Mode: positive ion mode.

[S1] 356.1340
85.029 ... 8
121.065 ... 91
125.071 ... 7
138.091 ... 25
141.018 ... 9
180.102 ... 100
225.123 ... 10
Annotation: Ion C16H22NO8+, likely [M+H]+ of C16H21NO8; structure open. Likely class: Organooxygen compounds. Estimated probability 0.98. Retention time: 0.7 min.
Assigned peaks: m/z 85.029 C4H5O2+; m/z 121.065 C8H9O+; m/z 138.091 C8H12NO+; m/z 141.018 C6H5O4+; m/z 180.102 C10H14NO2+
Ranked candidates for C16H21NO8 [M+H]+: CC(=O)NCCc1ccc(OC2OC(C(=O)O)C(O)C(O)C2O)cc1 (in silico) (21%); other (79%)

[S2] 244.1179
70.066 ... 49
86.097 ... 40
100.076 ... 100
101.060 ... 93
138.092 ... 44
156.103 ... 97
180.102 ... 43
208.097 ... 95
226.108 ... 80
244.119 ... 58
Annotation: Ion C11H18NO5+, likely [M+H]+ of C11H17NO5; structure open. Estimated probability 0.73. Retention time: 0.7 min.
Assigned peaks: m/z 70.066 C4H8N+; m/z 86.097 C5H12N+; m/z 100.076 C5H10NO+; m/z 101.060 C5H9O2+; m/z 138.092 C8H12NO+; m/z 156.103 C8H14NO2+ (loss of C3H4O3); m/z 180.102 C10H14NO2+ (loss of CH2O2 + H2O); m/z 208.097 C11H14NO3+ (loss of 2 H2O); m/z 226.108 C11H16NO4+ (loss of H2O); m/z 244.119 precursor
Ranked candidates for C11H17NO5 [M+H]+: CC(C)C(NC(=O)CC=CCC(=O)O)C(=O)O (in silico) (17%); CC(C(=O)O)=C(C)C(=O)NC(C(=O)O)C(C)C (3%); other (80%)

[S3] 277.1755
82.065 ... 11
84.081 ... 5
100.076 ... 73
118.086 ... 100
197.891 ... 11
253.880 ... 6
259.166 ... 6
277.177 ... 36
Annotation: Ion C12H25N2O5+, likely [M+H]+ of C12H24N2O5; structure open. Likely class: Carboxylic acids and derivatives. Estimated probability 0.99. Retention time: 0.7 min.
Assigned peaks: m/z 82.065 C5H8N+; m/z 84.081 C5H10N+; m/z 100.076 C5H10NO+; m/z 118.086 C5H12NO2+; m/z 259.166 C12H23N2O4+ (loss of H2O); m/z 277.177 precursor

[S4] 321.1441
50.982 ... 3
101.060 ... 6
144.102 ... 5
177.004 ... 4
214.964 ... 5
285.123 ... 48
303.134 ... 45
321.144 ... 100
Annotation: Tentative composition C16H21N2O5+. Estimated probability 0.85. Retention time: 0.8 min.
Assigned peaks: m/z 101.060 C5H9O2+; m/z 144.102 C7H14NO2+; m/z 285.123 C16H17N2O3+ (loss of 2 H2O); m/z 303.134 C16H19N2O4+ (loss of H2O); m/z 321.144 precursor
Ranked candidates for C16H20N2O5 [M+H]+: Cc1ncc(CO)c(Cc2nc(C)c(O)c(CO)c2CO)c1O (22%); CCN1C(=O)C(C)(C)Oc2ccc(NC(=O)CCC(=O)O)cc21 (21%); 5-(3-carboxypropanoylamino)-2-piperidin-1-ylbenzoic acid, O=C(O)CCC(=O)Nc1ccc(N2CCCCC2)c(C(=O)O)c1 (20%); other (37%)

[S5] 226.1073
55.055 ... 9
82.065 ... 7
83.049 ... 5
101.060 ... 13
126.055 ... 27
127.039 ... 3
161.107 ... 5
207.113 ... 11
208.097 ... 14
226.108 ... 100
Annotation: Ion C11H16NO4+, likely [M+H]+ of C11H15NO4; structure open. Estimated probability 0.91. Retention time: 0.8 min.
Assigned peaks: m/z 55.055 C4H7+; m/z 82.065 C5H8N+; m/z 83.049 C5H7O+; m/z 101.060 C5H9O2+; m/z 126.055 C6H8NO2+; m/z 127.039 C6H7O3+ (loss of C5H9NO); m/z 208.097 C11H14NO3+ (loss of H2O); m/z 226.108 precursor
Ranked candidates for C11H15NO4 [M+H]+: 5-(3-hydroxy-2-methyl-4-oxo-1-pyridinyl)pentanoic acid, Cc1c(O)c(=O)ccn1CCCCC(=O)O (12%); Cc1cc(O)cc(=O)n1CCCCC(=O)O (in silico) (6%); other (82%)

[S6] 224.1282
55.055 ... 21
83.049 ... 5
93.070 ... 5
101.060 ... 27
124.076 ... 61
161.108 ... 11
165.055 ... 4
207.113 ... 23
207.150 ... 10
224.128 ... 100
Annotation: Composition C12H18NO3+; not identified further. Estimated probability 0.95. Retention time: 0.9 min.
Assigned peaks: m/z 55.055 C4H7+; m/z 83.049 C5H7O+; m/z 93.070 C7H9+; m/z 101.060 C5H9O2+; m/z 124.076 C7H10NO+; m/z 165.055 C9H9O3+ (loss of C3H9N); m/z 224.128 precursor

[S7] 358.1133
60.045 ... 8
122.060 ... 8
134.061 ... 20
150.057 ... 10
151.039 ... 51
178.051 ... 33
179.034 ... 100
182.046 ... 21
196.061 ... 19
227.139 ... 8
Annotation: Composition C15H20NO9+; not identified further. Likely class: Carboxylic acids and derivatives. Estimated probability 1.00. Retention time: 0.9 min.
Assigned peaks: m/z 60.045 C2H6NO+; m/z 122.060 C7H8NO+; m/z 134.061 C8H8NO+; m/z 151.039 C8H7O3+; m/z 178.051 C9H8NO3+; m/z 179.034 C9H7O4+; m/z 182.046 C8H8NO4+; m/z 196.061 C9H10NO4+

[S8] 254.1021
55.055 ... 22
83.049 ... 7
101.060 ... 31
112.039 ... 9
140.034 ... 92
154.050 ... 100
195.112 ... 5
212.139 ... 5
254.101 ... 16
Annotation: Composition C12H16NO5+; not identified further. Likely class: Pyridines and derivatives. Estimated probability 0.99. Retention time: 0.9 min.
Assigned peaks: m/z 55.055 C4H7+; m/z 83.049 C5H7O+; m/z 101.060 C5H9O2+; m/z 112.039 C5H6NO2+; m/z 140.034 C6H6NO3+; m/z 154.050 C7H8NO3+; m/z 254.101 precursor

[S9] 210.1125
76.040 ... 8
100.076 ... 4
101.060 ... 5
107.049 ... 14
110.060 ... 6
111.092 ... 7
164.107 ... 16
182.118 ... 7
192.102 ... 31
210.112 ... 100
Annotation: Ion C11H16NO3+, likely [M+H]+ of C11H15NO3; structure open. Estimated probability 0.77. Retention time: 0.9 min.
Assigned peaks: m/z 76.040 C2H6NO2+; m/z 100.076 C5H10NO+; m/z 101.060 C5H9O2+; m/z 107.049 C7H7O+; m/z 110.060 C6H8NO+; m/z 164.107 C10H14NO+ (loss of CH2O2); m/z 182.118 C10H16NO2+ (loss of CO); m/z 192.102 C11H14NO2+ (loss of H2O); m/z 210.112 precursor

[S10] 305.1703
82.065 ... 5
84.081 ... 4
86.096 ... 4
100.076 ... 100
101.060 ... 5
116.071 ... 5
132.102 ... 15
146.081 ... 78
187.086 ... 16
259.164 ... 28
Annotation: Ion C13H25N2O6+, likely [M+H]+ of C13H24N2O6; structure open. Likely class: Carboxylic acids and derivatives. Estimated probability 0.98. Retention time: 0.9 min.
Assigned peaks: m/z 82.065 C5H8N+; m/z 84.081 C5H10N+; m/z 86.096 C5H12N+; m/z 100.076 C5H10NO+; m/z 101.060 C5H9O2+; m/z 116.071 C5H10NO2+; m/z 132.102 C6H14NO2+; m/z 146.081 C6H12NO3+; m/z 187.086 C11H11N2O+; m/z 259.164 C12H23N2O4+ (loss of CH2O2)
Ranked candidates for C13H24N2O6 [M+H]+: CCC(C)C(NC(=O)C(NC(C)C(=O)O)C(C)O)C(=O)O (in silico) (5%); CCC(C)C(NC(=O)C(C)NC(C(=O)O)C(C)O)C(=O)O (in silico) (5%); other (90%)

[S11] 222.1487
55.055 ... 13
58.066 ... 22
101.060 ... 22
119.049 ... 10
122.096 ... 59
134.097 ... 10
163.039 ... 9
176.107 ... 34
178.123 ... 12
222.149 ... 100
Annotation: Composition C13H20NO2+; not identified further. Estimated probability 0.96. Retention time: 1.1 min.
Assigned peaks: m/z 55.055 C4H7+; m/z 58.066 C3H8N+; m/z 101.060 C5H9O2+; m/z 119.049 C8H7O+; m/z 122.096 C8H12N+; m/z 134.097 C9H12N+ (loss of C4H8O2); m/z 176.107 C11H14NO+ (loss of C2H6O); m/z 178.123 C11H16NO+ (loss of C2H4O); m/z 222.149 precursor

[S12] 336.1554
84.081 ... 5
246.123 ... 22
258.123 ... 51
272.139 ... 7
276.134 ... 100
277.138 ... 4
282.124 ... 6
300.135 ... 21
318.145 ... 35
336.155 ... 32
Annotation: Ion C16H22N3O5+, likely [M+H]+ of C16H21N3O5; structure open. Estimated probability 0.94. Retention time: 1.1 min.
Assigned peaks: m/z 84.081 C5H10N+; m/z 246.123 C13H16N3O2+ (loss of C3H6O3); m/z 272.139 C15H18N3O2+ (loss of CH2O2 + H2O); m/z 276.134 C14H18N3O3+ (loss of C2H4O2); m/z 282.124 C16H16N3O2+ (loss of 3 H2O); m/z 300.135 C16H18N3O3+ (loss of 2 H2O); m/z 318.145 C16H20N3O4+ (loss of H2O); m/z 336.155 precursor

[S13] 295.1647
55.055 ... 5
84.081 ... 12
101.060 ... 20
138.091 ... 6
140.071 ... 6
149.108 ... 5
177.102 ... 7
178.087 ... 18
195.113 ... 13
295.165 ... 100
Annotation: Composition C15H23N2O4+; not identified further. Estimated probability 0.95. Retention time: 1.1 min.
Assigned peaks: m/z 55.055 C4H7+; m/z 84.081 C5H10N+; m/z 101.060 C5H9O2+; m/z 138.091 C8H12NO+; m/z 140.071 C7H10NO2+; m/z 149.108 C9H13N2+; m/z 177.102 C10H13N2O+; m/z 178.087 C10H12NO2+; m/z 195.113 C10H15N2O2+; m/z 295.165 precursor

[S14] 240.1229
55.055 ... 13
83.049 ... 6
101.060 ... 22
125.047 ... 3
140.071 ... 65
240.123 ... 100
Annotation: Composition C12H18NO4+; not identified further. Estimated probability 0.99. Retention time: 1.2 min.
Assigned peaks: m/z 55.055 C4H7+; m/z 83.049 C5H7O+; m/z 101.060 C5H9O2+; m/z 140.071 C7H10NO2+; m/z 240.123 precursor

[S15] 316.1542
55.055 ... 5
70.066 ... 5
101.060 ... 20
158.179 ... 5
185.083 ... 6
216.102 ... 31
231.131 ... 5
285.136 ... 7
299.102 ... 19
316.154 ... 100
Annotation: Composition C18H22NO4+; not identified further. Estimated probability 0.98. Retention time: 1.2 min.
Assigned peaks: m/z 55.055 C4H7+; m/z 70.066 C4H8N+; m/z 101.060 C5H9O2+; m/z 185.083 C12H11NO+•; m/z 216.102 C13H14NO2+; m/z 285.136 C17H19NO3+•; m/z 316.154 precursor

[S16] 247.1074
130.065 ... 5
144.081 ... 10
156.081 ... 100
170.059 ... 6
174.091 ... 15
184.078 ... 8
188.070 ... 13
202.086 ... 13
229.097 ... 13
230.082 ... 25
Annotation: Ion C13H15N2O3+, likely [M+H]+ of C13H14N2O3; structure open. Estimated probability 0.94. Retention time: 1.4 min.
Assigned peaks: m/z 130.065 C9H8N+; m/z 144.081 C10H10N+; m/z 156.081 C11H10N+ (loss of C2H5NO3); m/z 170.059 C11H8NO+ (loss of C2H7NO2); m/z 174.091 C11H12NO+ (loss of C2H3NO2); m/z 188.070 C11H10NO2+ (loss of C2H5NO); m/z 202.086 C12H12NO2+ (loss of CH3NO); m/z 229.097 C13H13N2O2+ (loss of H2O); m/z 230.082 C13H12NO3+ (loss of NH3)
Ranked candidates for C13H14N2O3 [M+H]+: O=C(O)C1Cc2c([nH]c3ccccc23)C(CO)N1 (43%); 2-amino-5-(1H-indol-3-yl)-4-oxopentanoic acid, NC(CC(=O)Cc1c[nH]c2ccccc12)C(=O)O (4%); other (53%)

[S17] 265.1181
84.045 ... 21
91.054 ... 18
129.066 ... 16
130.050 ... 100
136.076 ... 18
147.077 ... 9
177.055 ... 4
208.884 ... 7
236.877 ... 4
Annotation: C13H16N2O4, seen as [M+H]+. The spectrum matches Phenylacetylglutamine, NC(=O)CCC(NC(=O)Cc1ccccc1)C(=O)O (MSI level 2). Retention time: 1.8 min.
Assigned peaks: m/z 84.045 C4H6NO+; m/z 91.054 C7H7+ benzyl/tropylium; m/z 129.066 C5H9N2O2+; m/z 130.050 C5H8NO3+; m/z 136.076 C8H10NO+; m/z 147.077 C5H11N2O3+

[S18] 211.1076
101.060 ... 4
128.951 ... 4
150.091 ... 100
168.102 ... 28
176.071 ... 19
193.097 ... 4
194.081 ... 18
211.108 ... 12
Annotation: Ion C10H15N2O3+, likely [M+H]+ of C10H14N2O3; structure open. Estimated probability 0.97. Retention time: 1.9 min.
Assigned peaks: m/z 101.060 C5H9O2+; m/z 150.091 C9H12NO+ (loss of CH3NO2); m/z 168.102 C9H14NO2+ (loss of HNCO); m/z 176.071 C10H10NO2+ (loss of H2O + NH3); m/z 193.097 C10H13N2O2+ (loss of H2O); m/z 194.081 C10H12NO3+ (loss of NH3); m/z 211.108 precursor
Ranked candidates for C10H14N2O3 [M+H]+: NC(=O)c1ccn(CCCCC(=O)O)c1 (in silico) (10%); other (90%)

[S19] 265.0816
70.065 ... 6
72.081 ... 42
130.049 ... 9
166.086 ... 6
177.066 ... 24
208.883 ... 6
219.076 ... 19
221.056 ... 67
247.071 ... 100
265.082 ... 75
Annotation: Tentative composition C12H13N2O5+. Estimated probability 0.64. Retention time: 2.0 min.
Assigned peaks: m/z 70.065 C4H8N+; m/z 130.049 C5H8NO3+; m/z 166.086 C9H12NO2+ (loss of C3HNO3); m/z 177.066 C9H9N2O2+ (loss of C3H4O3); m/z 219.076 C11H11N2O3+ (loss of CH2O2); m/z 221.056 C10H9N2O4+ (loss of C2H4O); m/z 247.071 C12H11N2O4+ (loss of H2O); m/z 265.082 precursor

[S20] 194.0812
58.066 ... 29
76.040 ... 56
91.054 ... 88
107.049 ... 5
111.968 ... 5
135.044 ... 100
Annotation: Best structure, with high confidence: Phenylacetylglycine, O=C(O)CNC(=O)Cc1ccccc1 (C10H11NO3, [M+H]+). Likely class: Carboxylic acids and derivatives. Estimated probability 0.91. Retention time: 2.0 min.
Assigned peaks: m/z 58.066 C3H8N+; m/z 76.040 C2H6NO2+; m/z 91.054 C7H7+ benzyl/tropylium; m/z 107.049 C7H7O+ (loss of C3H5NO2); m/z 135.044 C8H7O2+ (loss of C2H5NO)
Ranked candidates for C10H11NO3 [M+H]+: Phenylacetylglycine, O=C(O)CNC(=O)Cc1ccccc1 (91%); other (9%)

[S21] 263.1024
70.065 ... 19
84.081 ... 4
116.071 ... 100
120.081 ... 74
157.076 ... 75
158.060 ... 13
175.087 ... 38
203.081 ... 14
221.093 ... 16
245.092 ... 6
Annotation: Ion C13H15N2O4+, likely [M+H]+ of C13H14N2O4; structure open. Estimated probability 0.71. Retention time: 2.1 min.
Assigned peaks: m/z 70.065 C4H8N+; m/z 84.081 C5H10N+; m/z 116.071 C5H10NO2+; m/z 120.081 C8H10N+; m/z 157.076 C10H9N2+; m/z 158.060 C10H8NO+; m/z 175.087 C10H11N2O+ (loss of C3H4O3); m/z 203.081 C11H11N2O2+ (loss of C2H4O2); m/z 221.093 C11H13N2O3+ (loss of C2H2O); m/z 245.092 C13H13N2O3+ (loss of H2O)
Ranked candidates for C13H14N2O4 [M+H]+: CC(=O)N1C(C(=O)O)CC2(O)c3ccccc3NC12 (16%); other (84%)

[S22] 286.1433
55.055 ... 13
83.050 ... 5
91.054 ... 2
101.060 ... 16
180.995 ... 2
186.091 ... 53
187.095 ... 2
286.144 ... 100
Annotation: Composition C17H20NO3+; not identified further. Estimated probability 1.00. Retention time: 2.2 min.
Assigned peaks: m/z 55.055 C4H7+; m/z 83.050 C5H7O+; m/z 91.054 C7H7+; m/z 101.060 C5H9O2+; m/z 186.091 C12H12NO+; m/z 286.144 precursor

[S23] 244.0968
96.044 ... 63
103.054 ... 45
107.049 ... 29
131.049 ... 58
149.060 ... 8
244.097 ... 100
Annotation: Composition C14H14NO3+; not identified further. Likely class: Phenylpropanoic acids. Estimated probability 0.94. Retention time: 2.2 min.
Assigned peaks: m/z 96.044 C5H6NO+; m/z 103.054 C8H7+; m/z 107.049 C7H7O+; m/z 131.049 C9H7O+; m/z 149.060 C9H9O2+ (loss of C5H5NO); m/z 244.097 precursor
Ranked candidates for C14H14NO3 [M]+: 2-(3-hydroxypyridin-1-ium-1-yl)-3-phenylpropanoate, O=C(O)C(Cc1ccccc1)[n+]1cccc(O)c1 (30%); other (70%)

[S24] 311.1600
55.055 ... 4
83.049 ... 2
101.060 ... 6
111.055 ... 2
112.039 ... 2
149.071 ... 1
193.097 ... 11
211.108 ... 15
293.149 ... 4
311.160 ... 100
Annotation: Tentative composition C15H23N2O5+. Estimated probability 0.68. Retention time: 2.3 min.
Assigned peaks: m/z 55.055 C4H7+; m/z 83.049 C5H7O+; m/z 101.060 C5H9O2+; m/z 111.055 C5H7N2O+; m/z 112.039 C5H6NO2+; m/z 149.071 C8H9N2O+; m/z 193.097 C10H13N2O2+; m/z 211.108 C10H15N2O3+; m/z 293.149 C15H21N2O4+ (loss of H2O); m/z 311.160 precursor
Ranked candidates for C15H22N2O5 [M+H]+: 5-[[3-(4-carboxybutoxy)-2-pyridinyl]amino]pentanoic acid, O=C(O)CCCCNc1ncccc1OCCCCC(=O)O (31%); O=C(O)CCCCN(CCCCC(=O)O)c1ncccc1O (in silico) (3%); other (66%)

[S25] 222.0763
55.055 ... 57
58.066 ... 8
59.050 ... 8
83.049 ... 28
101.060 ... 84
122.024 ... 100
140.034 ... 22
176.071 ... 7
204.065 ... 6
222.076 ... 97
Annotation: Composition C11H12NO4+; not identified further. This ion alone may not settle the call. Estimated probability 0.91. Retention time: 2.3 min.
Assigned peaks: m/z 55.055 C4H7+; m/z 58.066 C3H8N+; m/z 59.050 C3H7O+; m/z 83.049 C5H7O+; m/z 101.060 C5H9O2+; m/z 122.024 C6H4NO2+; m/z 140.034 C6H6NO3+ (loss of C5H6O); m/z 176.071 C10H10NO2+ (loss of CH2O2); m/z 204.065 C11H10NO3+ (loss of H2O); m/z 222.076 precursor

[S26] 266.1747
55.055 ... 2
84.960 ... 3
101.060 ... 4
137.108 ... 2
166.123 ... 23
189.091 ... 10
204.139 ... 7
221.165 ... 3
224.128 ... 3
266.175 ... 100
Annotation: Composition C15H24NO3+; not identified further. Estimated probability 0.99. Retention time: 2.3 min.
Assigned peaks: m/z 55.055 C4H7+; m/z 101.060 C5H9O2+; m/z 166.123 C10H16NO+; m/z 189.091 C12H13O2+ (loss of C3H11NO); m/z 204.139 C13H18NO+ (loss of C2H6O2); m/z 224.128 C12H18NO3+ (loss of C3H6); m/z 266.175 precursor

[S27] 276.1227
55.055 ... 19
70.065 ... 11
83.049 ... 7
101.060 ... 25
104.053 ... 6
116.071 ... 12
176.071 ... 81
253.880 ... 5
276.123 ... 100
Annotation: Composition C15H18NO4+; not identified further. Estimated probability 0.99. Retention time: 2.3 min.
Assigned peaks: m/z 55.055 C4H7+; m/z 70.065 C4H8N+; m/z 83.049 C5H7O+; m/z 101.060 C5H9O2+; m/z 116.071 C5H10NO2+; m/z 176.071 C10H10NO2+; m/z 276.123 precursor

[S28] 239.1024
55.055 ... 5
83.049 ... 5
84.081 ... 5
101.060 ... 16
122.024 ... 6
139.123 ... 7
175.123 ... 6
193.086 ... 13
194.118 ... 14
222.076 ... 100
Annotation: Composition C11H15N2O4+; not identified further. Estimated probability 0.97. Retention time: 2.3 min.
Assigned peaks: m/z 55.055 C4H7+; m/z 83.049 C5H7O+; m/z 84.081 C5H10N+; m/z 101.060 C5H9O2+; m/z 122.024 C6H4NO2+; m/z 139.123 C8H15N2+ (loss of C3O4); m/z 222.076 C11H12NO4+ (loss of NH3)

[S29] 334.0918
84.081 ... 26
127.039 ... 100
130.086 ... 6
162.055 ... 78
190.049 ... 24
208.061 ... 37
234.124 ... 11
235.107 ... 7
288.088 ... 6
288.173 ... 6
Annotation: Ion C16H16NO7+; neutral C16H15NO7, RDBE 10; structure open. Retention time: 2.4 min.
Assigned peaks: m/z 84.081 C5H10N+; m/z 127.039 C6H7O3+; m/z 162.055 C9H8NO2+; m/z 190.049 C10H8NO3+; m/z 208.061 C10H10NO4+

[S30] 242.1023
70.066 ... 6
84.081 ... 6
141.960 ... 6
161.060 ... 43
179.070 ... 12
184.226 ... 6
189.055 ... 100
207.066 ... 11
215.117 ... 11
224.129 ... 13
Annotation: Composition C11H16NO5+; not identified further. Estimated probability 1.00. Retention time: 2.4 min.
Assigned peaks: m/z 161.060 C10H9O2+ (loss of CH7NO3); m/z 179.070 C10H11O3+ (loss of CH5NO2); m/z 189.055 C11H9O3+ (loss of 2 H2O + NH3); m/z 207.066 C11H11O4+ (loss of H2O + NH3)

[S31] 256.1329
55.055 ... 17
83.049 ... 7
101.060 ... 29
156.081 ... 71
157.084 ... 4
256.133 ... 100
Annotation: Ion C16H18NO2+, likely [M]+ of C16H18NO2; structure open. Estimated probability 0.95. Retention time: 2.4 min.
Assigned peaks: m/z 55.055 C4H7+; m/z 83.049 C5H7O+; m/z 101.060 C5H9O2+; m/z 156.081 C11H10N+; m/z 256.133 precursor
Ranked candidates for C16H18NO2 [M]+: O=C(O)CCCC[n+]1ccc(-c2ccccc2)cc1 (in silico) (18%); O=C(O)CCCC[n+]1cccc(-c2ccccc2)c1 (in silico) (3%); other (79%)

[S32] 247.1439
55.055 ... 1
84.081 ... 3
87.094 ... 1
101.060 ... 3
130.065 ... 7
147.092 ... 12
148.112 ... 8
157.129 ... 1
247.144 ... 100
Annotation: Composition C14H19N2O2+; not identified further. Estimated probability 0.97. Retention time: 2.4 min.
Assigned peaks: m/z 55.055 C4H7+; m/z 84.081 C5H10N+; m/z 101.060 C5H9O2+; m/z 130.065 C9H8N+; m/z 147.092 C9H11N2+; m/z 148.112 C10H14N+ (loss of C4H5NO2); m/z 247.144 precursor

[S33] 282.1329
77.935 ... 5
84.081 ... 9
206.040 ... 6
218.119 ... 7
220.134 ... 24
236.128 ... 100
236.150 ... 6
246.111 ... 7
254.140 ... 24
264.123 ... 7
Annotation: Tentative composition C14H20NO5+. Estimated probability 0.60. Retention time: 2.4 min.
Assigned peaks: m/z 84.081 C5H10N+; m/z 218.119 C13H16NO2+ (loss of CH2O2 + H2O); m/z 220.134 C13H18NO2+ (loss of CH2O3); m/z 236.128 C13H18NO3+ (loss of CH2O2); m/z 254.140 C13H20NO4+ (loss of CO); m/z 264.123 C14H18NO4+ (loss of H2O)

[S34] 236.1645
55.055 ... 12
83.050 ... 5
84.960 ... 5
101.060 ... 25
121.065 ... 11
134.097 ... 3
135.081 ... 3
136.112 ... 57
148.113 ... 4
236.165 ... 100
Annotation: Composition C14H22NO2+; not identified further. Estimated probability 1.00. Retention time: 2.5 min.
Assigned peaks: m/z 55.055 C4H7+; m/z 83.050 C5H7O+; m/z 101.060 C5H9O2+; m/z 121.065 C8H9O+; m/z 134.097 C9H12N+; m/z 135.081 C9H11O+; m/z 136.112 C9H14N+; m/z 148.113 C10H14N+ (loss of C4H8O2); m/z 236.165 precursor

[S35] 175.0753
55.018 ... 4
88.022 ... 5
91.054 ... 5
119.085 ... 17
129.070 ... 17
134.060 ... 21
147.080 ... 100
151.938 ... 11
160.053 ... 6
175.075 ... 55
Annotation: Composition C11H11O2+; not identified further. Estimated probability 1.00. Retention time: 2.5 min.
Assigned peaks: m/z 55.018 C3H3O+; m/z 91.054 C7H7+ (loss of C4H4O2); m/z 119.085 C9H11+ (loss of C2O2); m/z 129.070 C10H9+ (loss of CH2O2); m/z 147.080 C10H11O+ (loss of CO); m/z 175.075 precursor

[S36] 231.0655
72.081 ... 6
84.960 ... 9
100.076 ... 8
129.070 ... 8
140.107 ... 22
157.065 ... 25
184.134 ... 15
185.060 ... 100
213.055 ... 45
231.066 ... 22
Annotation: Composition C13H11O4+; not identified further. Estimated probability 0.98. Retention time: 2.5 min.
Assigned peaks: m/z 129.070 C10H9+; m/z 157.065 C11H9O+ (loss of C2H2O3); m/z 185.060 C12H9O2+ (loss of CH2O2); m/z 213.055 C13H9O3+ (loss of H2O); m/z 231.066 precursor
Ranked candidates for C13H10O4 [M+H]+: 3-hydroxy-3,4-dihydro-2H-benzo[h]chromene-5,6-dione, O=C1C(=O)c2ccccc2C2=C1CC(O)CO2 (9%); CC1COC2=C1C(=O)C(=O)c1c(O)cccc12 (6%); Nocardione A, CC1CC2=C(O1)c1cccc(O)c1C(=O)C2=O (5%); other (80%)

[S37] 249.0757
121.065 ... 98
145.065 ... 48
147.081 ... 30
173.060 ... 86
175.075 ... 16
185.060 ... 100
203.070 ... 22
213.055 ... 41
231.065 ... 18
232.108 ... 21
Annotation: Composition C13H13O5+; not identified further. Estimated probability 0.99. Retention time: 2.5 min.
Assigned peaks: m/z 121.065 C8H9O+; m/z 145.065 C10H9O+; m/z 147.081 C10H11O+; m/z 173.060 C11H9O2+ (loss of C2H4O3); m/z 175.075 C11H11O2+ (loss of C2H2O3); m/z 185.060 C12H9O2+ (loss of CH2O2 + H2O); m/z 203.070 C12H11O3+ (loss of CH2O2); m/z 213.055 C13H9O3+ (loss of 2 H2O); m/z 231.065 C13H11O4+ (loss of H2O)

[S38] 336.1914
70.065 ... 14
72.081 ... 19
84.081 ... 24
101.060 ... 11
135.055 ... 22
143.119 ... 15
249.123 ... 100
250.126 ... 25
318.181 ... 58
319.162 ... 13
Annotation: Composition C17H26N3O4+; not identified further. Estimated probability 0.97. Retention time: 2.5 min.
Assigned peaks: m/z 70.065 C4H8N+; m/z 72.081 C4H10N+; m/z 84.081 C5H10N+; m/z 101.060 C5H9O2+; m/z 135.055 C7H7N2O+; m/z 143.119 C7H15N2O+; m/z 249.123 C13H17N2O3+ (loss of C4H9NO); m/z 318.181 C17H24N3O3+ (loss of H2O)

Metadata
Organism: Rattus norvegicus
Mass spectrometer: Q Exactive
Preparation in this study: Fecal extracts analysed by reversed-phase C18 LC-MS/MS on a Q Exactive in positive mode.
This injection: material: feces; treatment: control diet
Study: ONR Primary - Rat - fecal
